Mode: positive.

MsmsSpectrum(spectrum_id="F1", charge="1+", parent_mz=136.1120, mz_values=[55.935, 76.933, 90.948, 91.054, 109.065, 119.049, 121.089, 136.112], intensity_values=[1.3, 2.0, 1.0, 15.6, 1.3, 7.1, 6.4, 100.0], ion=["", "", "", "C7H7+ (loss of C2H7N)", "", "", "C8H11N+•", "C9H14N+ precursor"])
Interpretation: Composition C9H14N+; not identified further. tR 39 s.

MsmsSpectrum(spectrum_id="F2", charge="1+", parent_mz=210.1124, mz_values=[55.055, 70.065, 83.049, 84.081, 87.044, 101.060, 110.060, 182.067, 192.101, 210.112], intensity_values=[23.8, 5.5, 18.5, 7.4, 6.1, 42.8, 100.0, 22.3, 5.4, 95.9], ion=["C4H7+", "C4H8N+", "C5H7O+", "C5H10N+", "C4H7O2+", "C5H9O2+", "C6H8NO+", "", "C11H14NO2+ (loss of H2O)", "C11H16NO3+ precursor"])
Interpretation: Composition C11H16NO3+; not identified further. tR 29 s.
Candidates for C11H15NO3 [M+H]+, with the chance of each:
  5-(4-methyl-2-oxo-1-pyridinyl)pentanoic acid, Cc1ccn(CCCCC(=O)O)c(=O)c1 (0.06)
  5-(3-methyl-2-oxo-1-pyridinyl)pentanoic acid, Cc1cccn(CCCCC(=O)O)c1=O (0.04)
  not listed (0.90)

MsmsSpectrum(spectrum_id="F3", charge="1+", parent_mz=174.1123, mz_values=[60.056, 70.065, 84.081, 86.096, 100.076, 112.076, 116.070, 156.102, 157.105, 174.112], intensity_values=[4.9, 10.2, 10.5, 4.9, 8.8, 27.0, 6.2, 100.0, 4.5, 25.1], ion=["", "C4H8N+", "C5H10N+ (loss of C3H6O3)", "C5H12N+ (loss of C3H4O3)", "C5H10NO+ (loss of C3H6O2)", "C6H10NO+ (loss of C2H6O2)", "C5H10NO2+ (loss of C3H6O)", "C8H14NO2+ (loss of H2O)", "", "C8H16NO3+ precursor"])
Interpretation: Ion C8H16NO3+, likely [M+H]+ of C8H15NO3; structure open. tR 30 s.

MsmsSpectrum(spectrum_id="F4", charge="1+", parent_mz=229.1181, mz_values=[69.070, 70.065, 72.081, 86.097, 110.024, 129.102, 141.102, 166.086, 183.148, 201.123], intensity_values=[3.3, 100.0, 3.4, 17.7, 2.5, 3.5, 10.9, 7.6, 2.5, 2.8], ion=["", "C4H8N+", "", "C5H12N+", "", "", "C7H13N2O+ (loss of C3H4O3)", "C9H12NO2+ (loss of CH5NO2)", "", ""])
Interpretation: Ion C10H17N2O4+, likely [M+H]+ of C10H16N2O4; structure open. tR 35 s.

MsmsSpectrum(spectrum_id="F5", charge="1+", parent_mz=127.0500, mz_values=[56.050, 82.029, 82.065, 84.044, 84.081, 84.960, 109.028, 109.040, 110.024, 127.050], intensity_values=[1.8, 1.7, 2.5, 13.8, 3.3, 4.3, 1.5, 7.5, 28.5, 100.0], ion=["C3H6N+ (loss of C2HNO2)", "C4H4NO+ (loss of CH3NO)", "", "C4H6NO+ (loss of HNCO)", "", "", "", "C5H5N2O+ (loss of H2O)", "C5H4NO2+ (loss of NH3)", "C5H7N2O2+ precursor"])
Interpretation: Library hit: Thymine; C5H6N2O2; [M+H]+; Cc1cnc(O)nc1O. tR 31 s.

MsmsSpectrum(spectrum_id="F6", charge="1+", parent_mz=202.1071, mz_values=[72.045, 86.096, 98.024, 116.034, 124.075, 142.086, 156.138, 173.128, 184.097, 202.107], intensity_values=[11.5, 49.1, 26.2, 26.9, 29.2, 33.2, 44.9, 11.4, 31.1, 100.0], ion=["C3H6NO+", "C5H12N+", "C4H4NO2+", "C4H6NO3+ (loss of C5H10O)", "C7H10NO+ (loss of C2H6O3)", "C7H12NO2+ (loss of C2H4O2)", "", "", "C9H14NO3+ (loss of H2O)", "C9H16NO4+ precursor"])
Interpretation: Composition C9H16NO4+; not identified further. Class: Organooxygen compounds. tR 32 s.

MsmsSpectrum(spectrum_id="F7", charge="1+", parent_mz=281.1491, mz_values=[55.055, 72.081, 84.081, 120.081, 136.076, 151.048, 165.055, 169.058, 182.081, 281.149], intensity_values=[10.1, 100.0, 15.2, 13.0, 39.1, 4.8, 4.5, 10.6, 18.2, 18.7], ion=["C4H7+", "C4H10N+", "", "", "C8H10NO+", "", "C9H9O3+", "", "C9H12NO3+ (loss of C5H9NO)", "C14H21N2O4+ precursor"])
Interpretation: Formula C14H20N2O4, ion [M+H]+. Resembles Val-Tyr (CC(C)C(N)C(=O)NC(Cc1ccc(O)cc1)C(=O)O) but not peak for peak; possibly an isomer. Compound class: Organic acids and derivatives / Carboxylic acids and derivatives. tR 34 s.

MsmsSpectrum(spectrum_id="F8", charge="1+", parent_mz=105.0699, mz_values=[53.039, 58.065, 60.081, 79.054, 95.049, 103.054, 105.070], intensity_values=[5.7, 1.4, 1.7, 25.0, 3.7, 18.0, 100.0], ion=["C4H5+ (loss of C4H4)", "", "", "C6H7+ (loss of C2H2)", "", "", "C8H9+ precursor"])
Interpretation: Composition C8H9+; not identified further. tR 39 s.

MsmsSpectrum(spectrum_id="F9", charge="1+", parent_mz=220.1178, mz_values=[60.045, 72.045, 86.096, 90.055, 98.024, 116.034, 124.076, 184.096, 202.107, 220.118], intensity_values=[12.6, 9.6, 9.5, 100.0, 9.3, 16.2, 11.9, 22.4, 32.3, 28.4], ion=["", "C3H6NO+", "C5H12N+", "C3H8NO2+", "C4H4NO2+", "C4H6NO3+ (piece *C(=O)NCCC(=O)O)", "C7H10NO+ (loss of C2H8O4)", "C9H14NO3+ (loss of 2 H2O)", "C9H16NO4+ (loss of H2O)", "C9H18NO5+ precursor"])
Interpretation: C9H17NO5, seen as [M+H]+. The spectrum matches pantothenic acid, CC(C)(CO)C(O)C(=O)NCCC(=O)O (MSI level 2). Compound class: Organic oxygen compounds / Organooxygen compounds. tR 32 s.

MsmsSpectrum(spectrum_id="F10", charge="1+", parent_mz=279.1000, mz_values=[56.050, 70.065, 84.044, 84.081, 86.097, 104.053, 130.050, 133.032, 150.058, 279.101], intensity_values=[6.4, 100.0, 14.3, 10.8, 5.6, 17.8, 9.3, 19.3, 22.0, 4.6], ion=["C3H6N+", "C4H8N+", "C4H6NO+", "C5H10N+", "C5H12N+", "C4H10NS+", "C5H8NO3+ (piece *C(=O)CCC(N)C(=O)O)", "C5H9O2S+ (piece *C(CCSC)C(=O)O)", "C5H12NO2S+ (piece *NC(CCSC)C(=O)O)", "C10H19N2O5S+ precursor"])
Interpretation: C10H18N2O5S, seen as [M+H]+; assigned to gamma-Glutamylmethionine, CSCCC(NC(=O)CCC(N)C(=O)O)C(=O)O. Class: Carboxylic acids and derivatives. tR 29 s.
Candidates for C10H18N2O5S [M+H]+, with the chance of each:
  gamma-Glutamylmethionine, CSCCC(NC(=O)CCC(N)C(=O)O)C(=O)O (0.93)
  not listed (0.07)

MsmsSpectrum(spectrum_id="F11", charge="1+", parent_mz=243.1337, mz_values=[83.060, 84.044, 84.081, 86.096, 129.065, 132.102, 141.065, 196.144, 197.128, 243.134], intensity_values=[18.6, 67.3, 4.9, 100.0, 10.4, 53.9, 5.0, 5.0, 42.9, 9.3], ion=["C4H7N2+", "C4H6NO+", "C5H10N+", "C5H12N+", "C5H9N2O2+", "C6H14NO2+", "C6H9N2O2+", "", "C10H17N2O2+ (loss of CH2O2)", "C11H19N2O4+ precursor"])
Interpretation: Composition C11H19N2O4+; not identified further. Class: Carboxylic acids and derivatives. tR 37 s.

MsmsSpectrum(spectrum_id="F12", charge="1+", parent_mz=197.1283, mz_values=[69.070, 70.065, 84.044, 86.096, 97.076, 113.964, 141.066, 151.075, 152.107, 197.129], intensity_values=[3.8, 4.9, 89.9, 100.0, 4.8, 5.3, 4.5, 4.1, 6.2, 18.5], ion=["", "C4H8N+", "C4H6NO+", "C5H12N+", "C5H9N2+", "", "C6H9N2O2+ (loss of C4H8)", "C9H11O2+ (loss of CH6N2)", "C9H14NO+ (loss of CH3NO)", "C10H17N2O2+ precursor"])
Interpretation: Composition C10H17N2O2+; not identified further. Class: Carboxylic acids and derivatives. tR 40 s.

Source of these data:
Organism: Rattus
Acquired on: Q Exactive
Preparation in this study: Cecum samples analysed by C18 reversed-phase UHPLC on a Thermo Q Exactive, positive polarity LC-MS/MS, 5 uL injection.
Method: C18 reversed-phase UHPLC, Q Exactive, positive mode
Material: cecum
Project: SEED - Rat Cecum
